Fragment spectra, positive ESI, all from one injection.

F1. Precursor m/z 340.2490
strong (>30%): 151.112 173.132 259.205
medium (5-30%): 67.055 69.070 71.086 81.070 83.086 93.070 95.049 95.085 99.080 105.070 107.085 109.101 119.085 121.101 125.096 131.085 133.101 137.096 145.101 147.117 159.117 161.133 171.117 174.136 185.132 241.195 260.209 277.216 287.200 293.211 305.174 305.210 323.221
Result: C19H34NO4+; most likely C19H30O4 as [M+NH4]+. No structure assigned. Retention 4.5 min.
Assigned peaks: 67.055 C5H7+; 69.070 C5H9+; 71.086 C5H11+; 81.070 C6H9+; 83.086 C6H11+; 93.070 C7H9+; 95.049 C6H7O+; 95.085 C7H11+; 99.080 C6H11O+; 105.070 C8H9+; 107.085 C8H11+; 109.101 C8H13+; 119.085 C9H11+; 121.101 C9H13+; 125.096 C8H13O+; 131.085 C10H11+; 133.101 C10H13+; 137.096 C9H13O+; 145.101 C11H13+; 147.117 C11H15+; 151.112 C10H15O+; 159.117 C12H15+; 161.133 C12H17+; 171.117 C13H15+; 173.132 C13H17+; 185.132 C14H17+; 241.195 C18H25+ (CH9NO4 lost); 259.205 C18H27O+ (CH7NO3 lost); 277.216 C18H29O2+ (CH5NO2 lost); 287.200 C19H27O2+ (2 H2O + NH3 lost); 293.211 C18H29O3+ (CH5NO lost); 305.210 C19H29O3+ (H2O + NH3 lost); 323.221 C19H31O4+ (NH3 lost)

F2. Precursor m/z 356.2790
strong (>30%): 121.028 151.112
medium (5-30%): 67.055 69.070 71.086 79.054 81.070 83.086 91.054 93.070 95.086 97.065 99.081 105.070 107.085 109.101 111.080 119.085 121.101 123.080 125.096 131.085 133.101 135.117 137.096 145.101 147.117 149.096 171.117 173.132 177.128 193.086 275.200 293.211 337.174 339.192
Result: C20H38NO4+; most likely C20H34O4 as [M+NH4]+. No structure assigned. Retention 4.5 min.
Assigned peaks: 67.055 C5H7+; 69.070 C5H9+; 71.086 C5H11+; 79.054 C6H7+; 81.070 C6H9+; 83.086 C6H11+; 91.054 C7H7+; 93.070 C7H9+; 95.086 C7H11+; 97.065 C6H9O+; 99.081 C6H11O+; 105.070 C8H9+; 107.085 C8H11+; 109.101 C8H13+; 111.080 C7H11O+; 119.085 C9H11+; 121.028 C7H5O2+; 121.101 C9H13+; 123.080 C8H11O+; 125.096 C8H13O+; 131.085 C10H11+; 133.101 C10H13+; 135.117 C10H15+; 137.096 C9H13O+; 145.101 C11H13+; 147.117 C11H15+; 149.096 C10H13O+; 151.112 C10H15O+; 171.117 C13H15+; 173.132 C13H17+; 177.128 C12H17O+; 193.086 C11H13O3+; 275.200 C18H27O2+ (C2H11NO2 lost); 293.211 C18H29O3+ (C2H9NO lost)

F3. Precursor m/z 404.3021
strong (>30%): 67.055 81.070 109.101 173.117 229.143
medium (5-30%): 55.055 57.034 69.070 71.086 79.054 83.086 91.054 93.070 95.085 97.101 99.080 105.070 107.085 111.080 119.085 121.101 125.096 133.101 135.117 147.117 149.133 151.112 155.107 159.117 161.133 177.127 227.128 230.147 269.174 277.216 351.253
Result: C21H42NO6+; most likely C21H38O6 as [M+NH4]+. No structure assigned. Retention 4.6 min.
Assigned peaks: 55.055 C4H7+; 57.034 C3H5O+; 67.055 C5H7+; 69.070 C5H9+; 71.086 C5H11+; 79.054 C6H7+; 81.070 C6H9+; 83.086 C6H11+; 91.054 C7H7+; 93.070 C7H9+; 95.085 C7H11+; 97.101 C7H13+; 99.080 C6H11O+; 105.070 C8H9+; 107.085 C8H11+; 109.101 C8H13+; 111.080 C7H11O+; 119.085 C9H11+; 121.101 C9H13+; 125.096 C8H13O+; 133.101 C10H13+; 135.117 C10H15+; 147.117 C11H15+; 149.133 C11H17+; 151.112 C10H15O+; 155.107 C9H15O2+; 159.117 C12H15+; 161.133 C12H17+; 173.117 C9H17O3+; 177.127 C12H17O+; 229.143 C12H21O4+; 277.216 C18H29O2+; 351.253 C21H35O4+ (2 H2O + NH3 lost)

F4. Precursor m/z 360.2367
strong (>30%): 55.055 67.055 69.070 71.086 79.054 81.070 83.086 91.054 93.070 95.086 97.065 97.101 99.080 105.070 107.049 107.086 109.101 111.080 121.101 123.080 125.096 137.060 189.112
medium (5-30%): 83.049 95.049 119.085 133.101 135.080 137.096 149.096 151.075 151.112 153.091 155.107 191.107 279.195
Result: Ion C18H34NO6+; neutral C18H30O6, RDBE 4; structure open. Retention 4.6 min.
Assigned peaks: 55.055 C4H7+; 67.055 C5H7+; 69.070 C5H9+; 71.086 C5H11+; 79.054 C6H7+; 81.070 C6H9+; 83.049 C5H7O+; 83.086 C6H11+; 91.054 C7H7+; 93.070 C7H9+; 95.049 C6H7O+; 95.086 C7H11+; 97.065 C6H9O+; 97.101 C7H13+; 99.080 C6H11O+; 105.070 C8H9+; 107.049 C7H7O+; 107.086 C8H11+; 109.101 C8H13+; 111.080 C7H11O+; 119.085 C9H11+; 121.101 C9H13+; 123.080 C8H11O+; 125.096 C8H13O+; 133.101 C10H13+; 135.080 C9H11O+; 137.060 C8H9O2+; 137.096 C9H13O+; 149.096 C10H13O+; 151.075 C9H11O2+; 151.112 C10H15O+; 153.091 C9H13O2+; 155.107 C9H15O2+; 189.112 C9H17O4+; 191.107 C12H15O2+; 279.195 C17H27O3+ (CH7NO3 lost)

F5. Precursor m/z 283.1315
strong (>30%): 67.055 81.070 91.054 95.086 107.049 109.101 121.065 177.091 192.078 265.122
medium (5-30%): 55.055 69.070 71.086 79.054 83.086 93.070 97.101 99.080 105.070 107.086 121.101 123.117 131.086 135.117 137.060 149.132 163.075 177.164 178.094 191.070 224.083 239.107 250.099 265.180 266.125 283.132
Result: Ion formula C18H19O3+; adduct and structure open. Retention 4.6 min.
Assigned peaks: 55.055 C4H7+; 67.055 C5H7+; 69.070 C5H9+; 71.086 C5H11+; 79.054 C6H7+; 81.070 C6H9+; 83.086 C6H11+; 91.054 C7H7+; 93.070 C7H9+; 95.086 C7H11+; 97.101 C7H13+; 99.080 C6H11O+; 105.070 C8H9+; 107.049 C7H7O+; 107.086 C8H11+; 109.101 C8H13+; 121.065 C8H9O+; 121.101 C9H13+; 131.086 C10H11+; 135.117 C10H15+; 137.060 C8H9O2+; 163.075 C10H11O2+; 177.091 C11H13O2+; 191.070 C11H11O3+ (C7H8 lost); 192.078 C11H12O3+•; 224.083 C15H12O2+•; 239.107 C16H15O2+ (C2H4O lost); 250.099 C17H14O2+•; 265.122 C18H17O2+ (H2O lost); 283.132 precursor

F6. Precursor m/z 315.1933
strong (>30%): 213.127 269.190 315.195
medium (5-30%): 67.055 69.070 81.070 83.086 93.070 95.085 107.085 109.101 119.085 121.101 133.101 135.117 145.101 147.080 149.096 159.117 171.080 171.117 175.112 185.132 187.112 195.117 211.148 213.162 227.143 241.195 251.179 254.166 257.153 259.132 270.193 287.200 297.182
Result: Ion formula C20H27O3+; adduct and structure open. Retention 4.6 min.
Assigned peaks: 67.055 C5H7+; 69.070 C5H9+; 81.070 C6H9+; 83.086 C6H11+; 93.070 C7H9+; 95.085 C7H11+; 107.085 C8H11+; 109.101 C8H13+; 119.085 C9H11+; 121.101 C9H13+; 133.101 C10H13+; 135.117 C10H15+; 145.101 C11H13+; 147.080 C10H11O+; 149.096 C10H13O+; 159.117 C12H15+; 171.080 C12H11O+; 171.117 C13H15+; 175.112 C12H15O+; 185.132 C14H17+; 187.112 C13H15O+; 195.117 C15H15+; 211.148 C16H19+; 213.127 C15H17O+; 227.143 C16H19O+ (C4H8O2 lost); 241.195 C18H25+ (C2H2O3 lost); 251.179 C19H23+ (CH2O2 + H2O lost); 257.153 C17H21O2+ (C3H6O lost); 259.132 C16H19O3+ (C4H8 lost); 269.190 C19H25O+ (CH2O2 lost); 287.200 C19H27O2+ (CO lost); 315.195 precursor

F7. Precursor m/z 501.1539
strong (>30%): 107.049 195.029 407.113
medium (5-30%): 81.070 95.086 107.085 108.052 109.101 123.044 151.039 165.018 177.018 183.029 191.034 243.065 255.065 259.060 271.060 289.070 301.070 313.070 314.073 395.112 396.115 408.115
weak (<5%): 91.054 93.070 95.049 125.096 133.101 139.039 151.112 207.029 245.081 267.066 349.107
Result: C29H25O8+; most likely C29H24O8 as [M+H]+. No structure assigned. Class: Diarylheptanoids. Retention 4.6 min.
Assigned peaks: 81.070 C6H9+; 93.070 C7H9+; 95.049 C6H7O+; 95.086 C7H11+; 107.049 C7H7O+; 107.085 C8H11+; 109.101 C8H13+; 123.044 C7H7O2+; 125.096 C8H13O+; 151.039 C8H7O3+; 165.018 C8H5O4+; 177.018 C9H5O4+; 183.029 C8H7O5+; 191.034 C10H7O4+; 195.029 C9H7O5+; 243.065 C14H11O4+; 255.065 C15H11O4+; 259.060 C14H11O5+; 267.066 C16H11O4+; 271.060 C15H11O5+; 289.070 C15H13O6+; 301.070 C16H13O6+; 313.070 C17H13O6+; 349.107 C21H17O5+; 395.112 C22H19O7+; 407.113 C23H19O7+ (C6H6O lost)
Ranked candidates for C29H24O8 [M+H]+: gericudranin D, O=C1c2c(O)c(Cc3ccc(O)cc3)c(O)c(Cc3ccc(O)cc3)c2OC(c2ccc(O)cc2)C1O: 0.13; something else: 0.87

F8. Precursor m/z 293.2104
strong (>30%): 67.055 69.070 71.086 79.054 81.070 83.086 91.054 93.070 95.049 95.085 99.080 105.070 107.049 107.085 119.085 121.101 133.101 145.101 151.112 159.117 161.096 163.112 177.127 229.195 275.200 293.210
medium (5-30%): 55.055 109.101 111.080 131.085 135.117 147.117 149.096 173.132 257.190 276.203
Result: Ion formula C18H29O3+; adduct and structure open. Retention 4.6 min.
Assigned peaks: 55.055 C4H7+; 67.055 C5H7+; 69.070 C5H9+; 71.086 C5H11+; 79.054 C6H7+; 81.070 C6H9+; 83.086 C6H11+; 91.054 C7H7+; 93.070 C7H9+; 95.049 C6H7O+; 95.085 C7H11+; 99.080 C6H11O+; 105.070 C8H9+; 107.049 C7H7O+; 107.085 C8H11+; 109.101 C8H13+; 111.080 C7H11O+; 119.085 C9H11+; 121.101 C9H13+; 131.085 C10H11+; 133.101 C10H13+; 135.117 C10H15+; 145.101 C11H13+; 147.117 C11H15+; 149.096 C10H13O+; 151.112 C10H15O+; 159.117 C12H15+; 161.096 C11H13O+; 163.112 C11H15O+; 173.132 C13H17+; 177.127 C12H17O+; 229.195 C17H25+ (CH2O2 + H2O lost); 257.190 C18H25O+ (2 H2O lost); 275.200 C18H27O2+ (H2O lost); 293.210 precursor

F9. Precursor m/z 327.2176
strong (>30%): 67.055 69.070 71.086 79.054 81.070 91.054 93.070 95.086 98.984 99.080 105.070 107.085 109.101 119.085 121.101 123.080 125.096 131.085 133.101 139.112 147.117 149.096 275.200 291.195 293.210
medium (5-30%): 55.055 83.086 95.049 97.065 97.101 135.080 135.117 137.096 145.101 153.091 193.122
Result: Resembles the [M+H-H2O]+ spectrum of FA 18:2;O3 (m/z 311.2217); the precursor differs by +O. That gives C18H31O5+. Most simply an extra oxygen (hydroxylated or oxidized form), position undetermined. The formula is firmer than the structure. Retention 4.6 min.
Assigned peaks: 55.055 C4H7+; 67.055 C5H7+; 69.070 C5H9+; 79.054 C6H7+; 81.070 C6H9+; 83.086 C6H11+; 91.054 C7H7+; 93.070 C7H9+; 95.049 C6H7O+; 95.086 C7H11+; 97.065 C6H9O+; 97.101 C7H13+; 99.080 C6H11O+; 105.070 C8H9+; 107.085 C8H11+; 109.101 C8H13+; 119.085 C9H11+; 121.101 C9H13+; 123.080 C8H11O+; 125.096 C8H13O+; 131.085 C10H11+; 133.101 C10H13+; 135.080 C9H11O+; 135.117 C10H15+; 137.096 C9H13O+; 139.112 C9H15O+; 145.101 C11H13+; 147.117 C11H15+; 149.096 C10H13O+; 153.091 C9H13O2+; 193.122 C12H17O2+; 291.195 C18H27O3+ (2 H2O lost)

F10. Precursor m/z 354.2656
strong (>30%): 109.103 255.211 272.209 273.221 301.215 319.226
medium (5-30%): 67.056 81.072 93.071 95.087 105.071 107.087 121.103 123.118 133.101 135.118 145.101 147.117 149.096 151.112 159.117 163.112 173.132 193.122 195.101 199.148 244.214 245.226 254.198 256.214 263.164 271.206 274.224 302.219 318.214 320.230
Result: C20H36NO4+; most likely C20H32O4 as [M+NH4]+. No structure assigned. Retention 4.6 min.
Assigned peaks: 133.101 C10H13+; 145.101 C11H13+; 147.117 C11H15+; 149.096 C10H13O+; 151.112 C10H15O+; 159.117 C12H15+; 163.112 C11H15O+; 173.132 C13H17+; 193.122 C12H17O2+; 195.101 C11H15O3+; 245.226 C18H29+; 255.211 C19H27+ (CH9NO4 lost); 271.206 C19H27O+ (CH9NO3 lost); 273.221 C19H29O+ (CH7NO3 lost); 301.215 C20H29O2+ (2 H2O + NH3 lost); 319.226 C20H31O3+ (H2O + NH3 lost)

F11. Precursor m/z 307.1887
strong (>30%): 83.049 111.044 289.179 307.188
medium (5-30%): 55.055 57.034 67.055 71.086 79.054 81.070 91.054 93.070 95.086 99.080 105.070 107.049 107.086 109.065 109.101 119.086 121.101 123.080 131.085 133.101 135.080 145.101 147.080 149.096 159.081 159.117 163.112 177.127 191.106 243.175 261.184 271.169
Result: Ion formula C18H27O4+; adduct and structure open. Retention 4.6 min.
Assigned peaks: 55.055 C4H7+; 57.034 C3H5O+; 67.055 C5H7+; 71.086 C5H11+; 79.054 C6H7+; 81.070 C6H9+; 83.049 C5H7O+; 91.054 C7H7+; 93.070 C7H9+; 95.086 C7H11+; 99.080 C6H11O+; 105.070 C8H9+; 107.049 C7H7O+; 107.086 C8H11+; 109.065 C7H9O+; 109.101 C8H13+; 111.044 C6H7O2+; 119.086 C9H11+; 121.101 C9H13+; 123.080 C8H11O+; 131.085 C10H11+; 133.101 C10H13+; 135.080 C9H11O+; 145.101 C11H13+; 147.080 C10H11O+; 149.096 C10H13O+; 159.081 C11H11O+; 159.117 C12H15+; 163.112 C11H15O+; 177.127 C12H17O+; 191.106 C12H15O2+; 243.175 C17H23O+ (CH2O2 + H2O lost); 261.184 C17H25O2+ (CH2O2 lost); 271.169 C18H23O2+ (2 H2O lost); 289.179 C18H25O3+ (H2O lost); 307.188 precursor

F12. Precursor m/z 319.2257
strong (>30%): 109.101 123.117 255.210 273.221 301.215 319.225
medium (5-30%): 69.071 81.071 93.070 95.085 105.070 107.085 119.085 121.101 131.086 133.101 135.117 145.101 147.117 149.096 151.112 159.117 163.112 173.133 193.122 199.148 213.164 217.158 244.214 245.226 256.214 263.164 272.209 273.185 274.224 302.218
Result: Ion formula C20H31O3+; adduct and structure open. Class: Prenol lipids. Retention 4.6 min.
Assigned peaks: 93.070 C7H9+; 95.085 C7H11+; 105.070 C8H9+; 107.085 C8H11+; 109.101 C8H13+; 119.085 C9H11+; 121.101 C9H13+; 123.117 C9H15+; 131.086 C10H11+; 133.101 C10H13+; 135.117 C10H15+; 145.101 C11H13+; 147.117 C11H15+; 149.096 C10H13O+; 151.112 C10H15O+; 159.117 C12H15+; 163.112 C11H15O+; 173.133 C13H17+; 193.122 C12H17O2+; 199.148 C15H19+; 213.164 C16H21+; 217.158 C15H21O+; 245.226 C18H29+ (C2H2O3 lost); 255.210 C19H27+ (CH2O2 + H2O lost); 263.164 C16H23O3+ (C4H8 lost); 273.185 C18H25O2+ (C2H6O lost); 273.221 C19H29O+ (CH2O2 lost); 301.215 C20H29O2+ (H2O lost); 319.225 precursor

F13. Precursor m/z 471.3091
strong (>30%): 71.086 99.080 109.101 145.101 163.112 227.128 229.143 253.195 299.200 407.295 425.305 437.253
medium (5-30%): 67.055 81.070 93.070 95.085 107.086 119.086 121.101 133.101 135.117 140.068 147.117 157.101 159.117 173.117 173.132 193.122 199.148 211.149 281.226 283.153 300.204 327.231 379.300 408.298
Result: Ion formula C29H43O5+; adduct and structure open. Retention 4.7 min.
Assigned peaks: 67.055 C5H7+; 71.086 C5H11+; 81.070 C6H9+; 93.070 C7H9+; 95.085 C7H11+; 99.080 C6H11O+; 107.086 C8H11+; 109.101 C8H13+; 119.086 C9H11+; 121.101 C9H13+; 133.101 C10H13+; 135.117 C10H15+; 145.101 C11H13+; 147.117 C11H15+; 157.101 C12H13+; 159.117 C12H15+; 163.112 C11H15O+; 173.117 C9H17O3+; 173.132 C13H17+; 193.122 C12H17O2+; 199.148 C15H19+; 211.149 C16H19+; 227.128 C12H19O4+; 229.143 C12H21O4+; 253.195 C19H25+; 281.226 C21H29+; 283.153 C15H23O5+; 299.200 C20H27O2+; 327.231 C22H31O2+; 379.300 C27H39O+ (C2H4O4 lost); 407.295 C28H39O2+ (CH2O2 + H2O lost); 425.305 C28H41O3+ (CH2O2 lost)

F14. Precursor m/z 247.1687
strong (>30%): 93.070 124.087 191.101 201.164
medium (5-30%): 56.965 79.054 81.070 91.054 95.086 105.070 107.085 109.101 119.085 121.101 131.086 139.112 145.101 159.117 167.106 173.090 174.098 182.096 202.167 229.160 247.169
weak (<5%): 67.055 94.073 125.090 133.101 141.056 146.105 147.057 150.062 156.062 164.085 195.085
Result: Ion formula C16H23O2+; adduct and structure open. Retention 4.7 min.
Assigned peaks: 67.055 C5H7+; 79.054 C6H7+; 81.070 C6H9+; 91.054 C7H7+; 93.070 C7H9+; 95.086 C7H11+; 105.070 C8H9+; 107.085 C8H11+; 109.101 C8H13+; 119.085 C9H11+; 121.101 C9H13+; 131.086 C10H11+; 139.112 C9H15O+; 145.101 C11H13+; 159.117 C12H15+ (C4H8O2 lost); 167.106 C10H15O2+ (C6H8 lost); 201.164 C15H21+ (CH2O2 lost); 229.160 C16H21O+ (H2O lost); 247.169 precursor

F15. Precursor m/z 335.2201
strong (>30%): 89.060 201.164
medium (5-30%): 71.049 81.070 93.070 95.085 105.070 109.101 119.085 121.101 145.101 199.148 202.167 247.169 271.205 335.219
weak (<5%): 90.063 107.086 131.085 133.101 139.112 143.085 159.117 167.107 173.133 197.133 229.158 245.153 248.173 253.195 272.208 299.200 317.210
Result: Ion formula C20H31O4+; adduct and structure open. Retention 4.7 min.
Assigned peaks: 71.049 C4H7O+; 81.070 C6H9+; 93.070 C7H9+; 95.085 C7H11+; 105.070 C8H9+; 109.101 C8H13+; 119.085 C9H11+; 121.101 C9H13+; 145.101 C11H13+; 159.117 C12H15+; 167.107 C10H15O2+; 199.148 C15H19+; 201.164 C15H21+; 247.169 C16H23O2+ (C4H8O2 lost); 271.205 C19H27O+ (CH2O2 + H2O lost); 335.219 precursor

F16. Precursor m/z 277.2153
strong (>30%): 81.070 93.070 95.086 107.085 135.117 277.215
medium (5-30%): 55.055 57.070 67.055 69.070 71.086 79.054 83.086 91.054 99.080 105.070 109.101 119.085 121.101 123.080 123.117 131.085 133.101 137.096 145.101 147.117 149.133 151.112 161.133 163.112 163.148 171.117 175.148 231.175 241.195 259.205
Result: Ion formula C18H29O2+; adduct and structure open. Retention 4.7 min.
Assigned peaks: 55.055 C4H7+; 57.070 C4H9+; 67.055 C5H7+; 69.070 C5H9+; 71.086 C5H11+; 79.054 C6H7+; 81.070 C6H9+; 83.086 C6H11+; 91.054 C7H7+; 93.070 C7H9+; 95.086 C7H11+; 99.080 C6H11O+; 105.070 C8H9+; 107.085 C8H11+; 109.101 C8H13+; 119.085 C9H11+; 121.101 C9H13+; 123.080 C8H11O+; 123.117 C9H15+; 131.085 C10H11+; 133.101 C10H13+; 135.117 C10H15+; 137.096 C9H13O+; 145.101 C11H13+; 147.117 C11H15+; 149.133 C11H17+; 151.112 C10H15O+; 161.133 C12H17+; 163.112 C11H15O+; 163.148 C12H19+; 175.148 C13H19+; 231.175 C16H23O+ (C2H6O lost); 241.195 C18H25+ (2 H2O lost); 259.205 C18H27O+ (H2O lost); 277.215 precursor

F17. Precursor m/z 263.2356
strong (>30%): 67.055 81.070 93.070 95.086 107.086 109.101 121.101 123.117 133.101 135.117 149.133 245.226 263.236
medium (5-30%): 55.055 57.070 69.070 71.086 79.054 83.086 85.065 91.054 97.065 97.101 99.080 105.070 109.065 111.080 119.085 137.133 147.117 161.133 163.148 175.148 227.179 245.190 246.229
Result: Ion formula C18H31O+; adduct and structure open. Class: Fatty Acyls. Retention 4.7 min.
Assigned peaks: 55.055 C4H7+; 57.070 C4H9+; 67.055 C5H7+; 69.070 C5H9+; 71.086 C5H11+; 79.054 C6H7+; 81.070 C6H9+; 83.086 C6H11+; 85.065 C5H9O+; 91.054 C7H7+; 93.070 C7H9+; 95.086 C7H11+; 97.065 C6H9O+; 97.101 C7H13+; 99.080 C6H11O+; 105.070 C8H9+; 107.086 C8H11+; 109.065 C7H9O+; 109.101 C8H13+; 111.080 C7H11O+; 119.085 C9H11+; 121.101 C9H13+; 123.117 C9H15+; 133.101 C10H13+; 135.117 C10H15+; 137.133 C10H17+; 147.117 C11H15+; 149.133 C11H17+; 161.133 C12H17+; 163.148 C12H19+; 175.148 C13H19+ (C5H12O lost); 245.226 C18H29+ (H2O lost); 263.236 precursor

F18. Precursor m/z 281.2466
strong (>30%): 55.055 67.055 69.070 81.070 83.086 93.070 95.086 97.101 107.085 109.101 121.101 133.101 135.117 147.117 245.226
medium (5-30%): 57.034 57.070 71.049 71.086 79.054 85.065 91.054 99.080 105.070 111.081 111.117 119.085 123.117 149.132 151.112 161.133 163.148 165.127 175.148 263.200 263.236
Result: Ion formula C18H33O2+; adduct and structure open. Class: Fatty Acyls. Retention 4.7 min.
Assigned peaks: 55.055 C4H7+; 57.034 C3H5O+; 57.070 C4H9+; 67.055 C5H7+; 69.070 C5H9+; 71.049 C4H7O+; 71.086 C5H11+; 79.054 C6H7+; 81.070 C6H9+; 83.086 C6H11+; 85.065 C5H9O+; 91.054 C7H7+; 93.070 C7H9+; 95.086 C7H11+; 97.101 C7H13+; 99.080 C6H11O+; 105.070 C8H9+; 107.085 C8H11+; 109.101 C8H13+; 111.081 C7H11O+; 111.117 C8H15+; 119.085 C9H11+; 121.101 C9H13+; 123.117 C9H15+; 133.101 C10H13+; 135.117 C10H15+; 147.117 C11H15+; 149.132 C11H17+; 151.112 C10H15O+; 163.148 C12H19+; 165.127 C11H17O+; 245.226 C18H29+ (2 H2O lost); 263.236 C18H31O+ (H2O lost)

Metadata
Sample origin: Mus musculus
MS platform: Q Exactive
Study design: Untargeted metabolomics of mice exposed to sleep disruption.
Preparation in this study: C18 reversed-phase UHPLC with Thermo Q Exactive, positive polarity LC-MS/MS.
Treatment: sleep disruption (group not specified)
Strain: C57BL/6N
Method: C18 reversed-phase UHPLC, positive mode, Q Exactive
Project: ONR MouseStudy
